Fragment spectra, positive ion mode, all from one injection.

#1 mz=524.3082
315.175|7;
314.171|100 [C14H24N3O5+];
310.176|4 [C15H24N3O4+];
296.161|2;
263.139|2;
229.155|5 [C11H21N2O3+];
217.119|19 [C9H17N2O4+];
213.123|3;
211.144|9 [C11H19N2O2+];
201.123|2;
195.113|4 [C10H15N2O2+];
183.149|5 [C10H19N2O+];
171.076|2;
156.077|3;
143.082|2;
136.076|5;
129.102|14;
120.081|4;
116.071|3;
110.071|11 [C5H8N3+];
102.055|3
C25H42N5O7+; most likely C25H41N5O7 as [M+H]+. No structure assigned. Confidence 0.92. It comes off at 1.9 min.
Candidates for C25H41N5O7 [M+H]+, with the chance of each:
CCC(C)C(NC(=O)C1CCCN1)C(=O)N1CCCC1C(=O)N1CCCC1C(=O)NC(C(=O)O)C(C)O (in silico) (0.16)
CC(C)CC(NC(=O)C1CCCN1)C(=O)N1CCCC1C(=O)N1CCCC1C(=O)NC(C(=O)O)C(C)O (in silico) (0.08)
something else (0.76)

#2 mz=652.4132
365.135|5;
302.172|16;
279.134|15;
263.139|10;
245.114|5;
233.129|5;
229.155|13;
212.103|5;
211.145|10;
201.124|6;
199.108|5;
197.128|5;
195.149|5;
183.150|9;
177.112|24 [C8H17O4+];
171.077|11;
169.134|5;
156.077|5;
155.081|6;
143.082|4;
136.076|21;
134.089|5;
133.086|100 [C6H13O3+];
132.102|5;
131.070|5 [C6H11O3+];
129.103|20;
120.081|14;
110.071|10
Composition C28H62NO15+; not identified further. Confidence 0.97. It comes off at 3.1 min.

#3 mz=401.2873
401.288|100 [C18H37N6O4+ precursor];
384.262|4 [C18H34N5O4+];
289.207|5;
288.203|66 [C12H26N5O3+];
287.139|6;
286.155|6;
271.177|8 [C12H23N4O3+];
270.193|10 [C12H24N5O2+];
269.129|4;
263.140|4;
259.144|15;
258.160|8 [C15H20N3O+];
253.166|18 [C12H21N4O2+];
229.155|6 [C11H21N2O3+];
213.160|11 [C11H21N2O2+];
213.139|6 [C14H17N2+];
189.124|5 [C8H17N2O3+];
187.087|7 [C11H11N2O+];
185.165|29 [C10H21N2O+];
169.134|7 [C9H17N2O+];
136.076|5;
132.102|8 [C6H14NO2+];
129.102|10;
127.087|10 [C6H11N2O+];
120.081|7;
116.071|9 [C5H10NO2+];
112.076|21 [C6H10NO+];
110.071|4 [C5H8N3+]
Ion C18H37N6O4+; neutral C18H36N6O4, RDBE 4; structure open. It comes off at 2.8 min.

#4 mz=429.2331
330.203|10 [C15H28N3O5+];
330.185|3;
329.182|9 [C14H25N4O5+];
325.224|3;
310.213|4;
302.171|6 [C13H24N3O5+];
254.150|5 [C12H20N3O3+];
246.117|7;
245.114|100 [C10H17N2O5+];
233.150|3;
215.139|3;
211.144|9 [C11H19N2O2+];
197.129|16 [C10H17N2O2+];
185.129|2;
183.149|7 [C10H19N2O+];
169.134|11 [C9H17N2O+];
157.134|7 [C8H17N2O+];
155.082|3;
129.102|9
C19H33N4O7+; most likely C19H32N4O7 as [M+H]+. No structure assigned. Confidence 0.91. It comes off at 1.5 min.

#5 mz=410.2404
410.242|32 [C19H32N5O5+ precursor];
393.233|6;
392.230|49 [C19H30N5O4+];
313.117|10;
297.155|9 [C13H21N4O4+];
280.149|7;
279.146|100 [C13H19N4O3+];
269.161|15 [C12H21N4O3+];
261.135|26 [C13H17N4O2+];
251.151|51 [C12H19N4O2+];
236.140|4 [C12H18N3O2+];
233.140|6 [C12H17N4O+];
229.155|14 [C11H21N2O3+];
223.155|9;
218.093|4 [C11H12N3O2+];
217.137|22;
173.129|4 [C8H17N2O2+];
172.116|5;
166.086|7 [C9H12NO2+];
156.077|7 [C6H10N3O2+];
136.076|9;
132.102|6 [C6H14NO2+];
130.065|5 [C9H8N+];
129.102|19;
120.081|27;
116.071|10 [C5H10NO2+];
110.071|84 [C5H8N3+];
104.053|4
C19H32N5O5+; most likely C19H31N5O5 as [M+H]+. No structure assigned. Confidence 0.92. It comes off at 3.2 min.

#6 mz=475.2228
376.172|13;
362.156|3;
358.161|10 [C15H24N3O7+];
344.146|18 [C14H22N3O7+];
326.171|23 [C15H24N3O5+];
326.136|4 [C14H20N3O6+];
316.151|18 [C13H22N3O6+];
312.156|4 [C14H22N3O5+];
298.140|4;
249.127|14;
247.129|29 [C10H19N2O5+];
245.077|42 [C9H13N2O6+];
243.134|10 [C11H19N2O4+];
229.155|3;
229.119|17 [C10H17N2O4+];
228.107|7;
227.103|100 [C10H15N2O4+];
217.082|11 [C8H13N2O5+];
215.103|18 [C9H15N2O4+];
213.124|4 [C10H17N2O3+];
201.124|29 [C9H17N2O3+];
199.108|38 [C9H15N2O3+];
150.059|16 [C5H12NO2S+];
132.102|6 [C6H14NO2+];
130.050|4;
129.102|6;
117.102|3;
102.055|6 [C4H8NO2+]
C20H35N4O7S+; most likely C20H34N4O7S as [M+H]+. No structure assigned. Confidence 0.96. It comes off at 1.8 min.

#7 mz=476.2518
433.281|3;
361.188|6 [C18H25N4O4+];
316.166|5 [C17H22N3O3+];
263.139|2;
263.122|8;
262.119|100 [C13H16N3O3+];
259.181|3;
245.092|10 [C13H13N2O3+];
234.124|5 [C12H16N3O2+];
217.097|4 [C12H13N2O2+];
215.139|11 [C10H19N2O3+];
201.124|4 [C9H17N2O3+];
173.129|3;
129.102|3;
120.081|26;
116.071|9 [C5H10NO2+]
C23H34N5O6+; most likely C23H33N5O6 as [M+H]+. No structure assigned. Confidence 1.00. It comes off at 2.8 min.
Candidates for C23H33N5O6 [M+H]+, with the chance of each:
CC(C)C(NC(=O)C(CC(N)=O)NC(=O)C(N)Cc1ccccc1)C(=O)N1CCCC1C(=O)O (in silico) (0.14)
something else (0.86)

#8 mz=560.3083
517.253|4;
356.218|8 [C17H30N3O5+];
334.140|6 [C16H20N3O5+];
328.224|3;
317.133|10;
316.130|100 [C16H18N3O4+];
298.119|13 [C16H16N3O3+];
280.108|4;
270.124|22 [C15H16N3O2+];
263.140|2;
243.134|18 [C11H19N2O4+];
229.155|3;
228.179|6;
227.176|68 [C12H23N2O2+];
215.139|8 [C10H19N2O3+];
205.098|21 [C11H13N2O2+];
200.184|4;
199.181|69 [C11H23N2O+];
188.071|13 [C11H10NO2+];
187.087|3;
159.092|4;
132.081|2;
130.065|20 [C9H8N+];
129.103|6;
120.081|6;
116.071|2;
110.071|4 [C5H8N3+];
102.055|3
C28H42N5O7+; most likely C28H41N5O7 as [M+H]+. No structure assigned. Confidence 1.00. It comes off at 3.5 min.

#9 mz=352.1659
336.143|9;
335.139|69 [C20H19N2O3+];
322.185|7;
321.181|22;
307.145|4 [C19H19N2O2+];
293.128|3 [C18H17N2O2+];
289.133|3 [C19H17N2O+];
275.176|7;
208.097|6;
188.071|5 [C11H10NO2+];
170.060|23 [C11H8NO+];
166.087|6 [C9H12NO2+];
160.095|5;
159.092|100 [C10H11N2+];
158.118|17;
146.060|6 [C9H8NO+];
144.081|50 [C10H10N+];
140.071|4;
136.076|4;
132.081|21 [C9H10N+];
130.065|45 [C9H8N+];
129.110|8;
129.102|4;
128.107|78;
120.081|25;
116.071|3;
112.076|4;
110.071|3
[M+H]+ of C20H21N3O3. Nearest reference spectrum Trp-Phe, NC(Cc1c[nH]c2ccccc12)C(=O)NC(Cc1ccccc1)C(=O)O; the fit is partial, so an isomer is as likely. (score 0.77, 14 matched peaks). It comes off at 3.2 min.

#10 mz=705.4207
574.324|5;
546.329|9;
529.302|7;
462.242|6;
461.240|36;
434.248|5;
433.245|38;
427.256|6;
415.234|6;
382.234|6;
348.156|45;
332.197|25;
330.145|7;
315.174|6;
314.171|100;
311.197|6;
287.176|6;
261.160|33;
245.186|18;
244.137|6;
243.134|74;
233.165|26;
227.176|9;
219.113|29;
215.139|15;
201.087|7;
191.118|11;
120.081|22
Not annotated. It comes off at 4.2 min.

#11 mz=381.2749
381.275|4 [C21H37N2O4+ precursor];
363.265|3;
285.218|13 [C15H29N2O3+];
267.207|2;
249.196|2;
223.189|9;
222.186|100 [C14H24NO+];
212.128|4;
211.144|29 [C11H19N2O2+];
209.078|2;
193.134|41 [C11H17N2O+];
169.133|3;
165.139|11 [C10H17N2+];
153.128|39 [C10H17O+];
123.081|4 [C8H11O+];
123.042|2;
115.087|6 [C5H11N2O+];
107.086|2
C21H37N2O4+; most likely C21H36N2O4 as [M+H]+. No structure assigned. Confidence 0.76. It comes off at 6.8 min.

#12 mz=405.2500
405.251|43 [C21H33N4O4+ precursor];
388.244|13;
387.240|95 [C21H31N4O3+];
377.255|35 [C20H33N4O3+];
370.213|35 [C21H28N3O3+];
309.145|9;
292.166|22 [C15H22N3O3+];
281.198|9 [C14H25N4O2+];
274.155|32 [C15H20N3O2+];
264.171|15 [C14H22N3O2+];
263.140|13 [C14H19N2O3+];
249.160|10 [C14H21N2O2+];
247.144|14 [C14H19N2O2+];
245.150|29 [C11H21N2O4+];
213.123|9 [C10H17N2O3+];
201.124|10 [C9H17N2O3+];
197.165|80 [C11H21N2O+];
183.150|9 [C10H19N2O+];
166.086|11 [C9H12NO2+];
156.077|11 [C6H10N3O2+];
136.076|26;
132.102|14 [C6H14NO2+];
132.066|24 [C5H10NO3+];
129.102|100;
120.081|42;
116.071|17 [C5H10NO2+];
110.071|33 [C5H8N3+];
101.107|15 [C5H13N2+]
Ion formula probably C21H33N4O4+. Confidence 0.84. It comes off at 2.6 min.

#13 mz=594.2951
366.242|19;
365.238|100 [C19H33N4OS+];
364.235|62 [C18H30N5O3+];
347.227|10;
343.242|10;
332.165|23 [C14H26N3O4S+];
298.176|23 [C14H24N3O4+];
287.143|11;
280.166|32 [C14H22N3O3+];
279.117|11;
263.139|22 [C14H19N2O3+];
253.156|9;
252.154|66 [C15H24OS+•];
251.151|87 [C12H19N4O2+];
251.122|15 [C13H19N2OS+];
234.124|9 [C12H16N3O2+];
229.155|23 [C11H21N2O3+];
201.124|58 [C9H17N2O3+];
199.108|15 [C9H15N2O3+];
181.097|33 [C9H13N2O2+];
173.129|22 [C8H17N2O2+];
171.113|11 [C8H15N2O2+];
136.076|14;
129.102|16;
120.081|26;
116.071|26 [C5H10NO2+];
110.071|10 [C5H8N3+];
104.053|11 [C4H10NS+]
C28H44N5O7S+; most likely C28H43N5O7S as [M+H]+. No structure assigned. Confidence 0.98. It comes off at 3.3 min.

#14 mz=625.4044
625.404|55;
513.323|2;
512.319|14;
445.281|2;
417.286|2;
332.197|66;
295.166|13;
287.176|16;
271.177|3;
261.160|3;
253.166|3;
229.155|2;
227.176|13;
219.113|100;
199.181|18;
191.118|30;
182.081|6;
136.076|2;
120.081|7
No annotation. It comes off at 3.9 min.

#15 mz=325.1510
325.151|33 [C14H21N4O5+ precursor];
279.146|20 [C13H19N4O3+];
252.135|3;
237.098|2;
236.123|2;
235.119|9 [C11H15N4O2+];
227.114|7 [C9H15N4O3+];
213.124|30 [C10H17N2O3+];
212.067|5 [C8H10N3O4+];
211.144|11 [C11H19N2O2+];
192.066|4;
183.149|10 [C10H19N2O+];
180.077|4;
178.086|3;
175.119|4 [C6H15N4O2+];
168.077|2;
167.065|4;
166.061|100 [C7H8N3O2+];
156.077|3;
150.066|3;
136.076|5;
129.102|9;
122.071|3;
120.081|5;
120.056|5 [C6H6N3+];
116.071|4;
110.071|6 [C5H8N3+]
Formula C14H20N4O5 ([M+H]+), rings plus double bonds: 7. No structure assigned. It comes off at 0.8 min.

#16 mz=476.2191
436.220|3;
430.201|11;
364.221|9;
364.199|3;
330.154|3;
329.150|11 [C18H21N2O4+];
311.139|5 [C18H19N2O3+];
284.148|12;
283.145|100 [C17H19N2O2+];
279.170|9 [C15H23N2O3+];
245.129|7 [C14H17N2O2+];
230.158|4;
229.155|4 [C11H21N2O3+];
217.134|6 [C13H17N2O+];
199.144|8 [C10H19N2O2+];
197.129|6 [C10H17N2O2+];
175.120|3;
171.149|7 [C9H19N2O+];
169.134|4;
166.086|14 [C9H12NO2+];
156.077|3;
137.079|3;
136.076|98;
132.102|4;
129.102|10;
121.084|6;
120.081|84;
110.071|5 [C5H8N3+]
C27H30N3O5+; most likely C27H29N3O5 as [M+H]+. No structure assigned. Confidence 0.94. It comes off at 3.6 min.
Candidates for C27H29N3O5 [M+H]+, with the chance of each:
Phe-Tyr-Phe, NC(Cc1ccccc1)C(=O)NC(Cc1ccc(O)cc1)C(=O)NC(Cc1ccccc1)C(=O)O (0.49)
Tyr-Phe-Phe, NC(Cc1ccc(O)cc1)C(=O)NC(Cc1ccccc1)C(=O)NC(Cc1ccccc1)C(=O)O (0.13)
Phe-Phe-Tyr, NC(Cc1ccccc1)C(=O)NC(Cc1ccccc1)C(=O)NC(Cc1ccc(O)cc1)C(=O)O (0.11)
something else (0.27)

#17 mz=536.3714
536.371|15 [C27H55NO7P+ precursor];
519.364|3;
518.361|14 [C27H53NO6P+];
353.305|2;
185.077|3;
184.074|100 [C5H15NO4P+];
105.110|2;
104.107|74 [C5H14NO+]
Fragments are those of a lysophosphatidylcholine. Mass fits LPC 19:1, C27H54NO7P, as [M+H]+. Double-bond position and branching are not determined. It comes off at 7.6 min.

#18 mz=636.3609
477.271|7 [C24H37N4O6+];
407.200|11;
406.198|85 [C20H28N3O6+];
378.203|6 [C19H28N3O5+];
361.177|8 [C19H25N2O5+];
293.113|5 [C14H17N2O5+];
277.155|68 [C15H21N2O3+];
263.140|31 [C14H19N2O3+];
249.160|82 [C14H21N2O2+];
244.138|7;
243.134|100 [C11H19N2O4+];
235.144|35 [C13H19N2O2+];
231.171|11 [C11H23N2O3+];
229.155|10 [C11H21N2O3+];
229.119|6 [C10H17N2O4+];
215.139|34 [C10H19N2O3+];
213.124|6 [C10H17N2O3+];
197.129|15 [C10H17N2O2+];
183.149|6 [C10H19N2O+];
136.076|55;
133.086|7;
129.102|25;
120.081|16;
118.086|15 [C5H12NO2+];
117.055|8 [C5H9O3+];
116.071|9 [C5H10NO2+];
110.071|9 [C5H8N3+];
102.055|6 [C4H8NO2+]
C31H50N5O9+; most likely C31H49N5O9 as [M+H]+. No structure assigned. Likely class: Carboxylic acids and derivatives. Confidence 0.99. It comes off at 3.4 min.

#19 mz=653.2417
507.173|6 [C22H27N4O10+];
392.146|11 [C18H22N3O7+];
374.136|4;
356.108|9;
338.099|19 [C14H16N3O7+];
319.129|4;
310.104|13 [C13H16N3O6+];
277.118|4 [C14H17N2O4+];
263.140|6 [C14H19N2O3+];
263.103|45 [C13H15N2O4+];
262.104|23 [C9H16N3O6+];
249.123|5 [C13H17N2O3+];
245.077|32 [C9H13N2O6+];
244.093|11 [C9H14N3O5+];
236.112|6;
235.108|100 [C12H15N2O3+];
228.051|8 [C9H10NO6+];
227.066|14 [C9H11N2O5+];
226.083|17 [C9H12N3O4+];
216.098|4 [C8H14N3O4+];
203.066|4 [C7H11N2O5+];
185.056|5 [C7H9N2O4+];
148.061|17 [C5H10NO4+];
136.075|4;
130.050|4;
129.102|6;
120.081|13;
102.055|12 [C4H8NO2+]
C27H37N6O13+; most likely C27H36N6O13 as [M+H]+. No structure assigned. Confidence 0.99. It comes off at 1.4 min.
Candidates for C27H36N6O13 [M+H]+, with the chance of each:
NC(=O)CC(NC(=O)C(CCC(=O)O)NC(=O)C(Cc1ccccc1)NC(=O)C(N)CC(=O)O)C(=O)NC(CCC(=O)O)C(=O)O (in silico) (0.16)
something else (0.84)

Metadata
Organism or sample type: Pleomorphomonas sp. CF100
Mass spectrometer: Q Exactive
Extract: methanol-water (1:1)
Medium: R2A
Method: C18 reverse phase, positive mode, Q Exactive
Strain: Pleomorphomonas sp. CF100
Material: culture supernatant
Data set: Populus trees 153 microbial isolates
